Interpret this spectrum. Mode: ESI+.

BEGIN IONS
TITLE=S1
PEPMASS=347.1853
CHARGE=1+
57.0340 46 C3H5O+
81.0701 73 C6H9+
105.0701 45 C8H9+
109.0649 72 C7H9O+
111.0442 68 C6H7O2+
117.0697 39 C9H9+
131.0861 42 C10H11+
137.0598 100 C8H9O2+
159.1174 56 C12H15+
347.1834 58 precursor
END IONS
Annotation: Composition C20H27O5+; not identified further. Elutes at 3.1 min.

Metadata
Source given for the study: environmental samples
Acquired on: Q Exactive
Preparation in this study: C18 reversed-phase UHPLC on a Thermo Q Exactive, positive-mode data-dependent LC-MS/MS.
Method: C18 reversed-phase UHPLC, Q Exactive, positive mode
Data set: EMP 500 Metabolomics
Keywords: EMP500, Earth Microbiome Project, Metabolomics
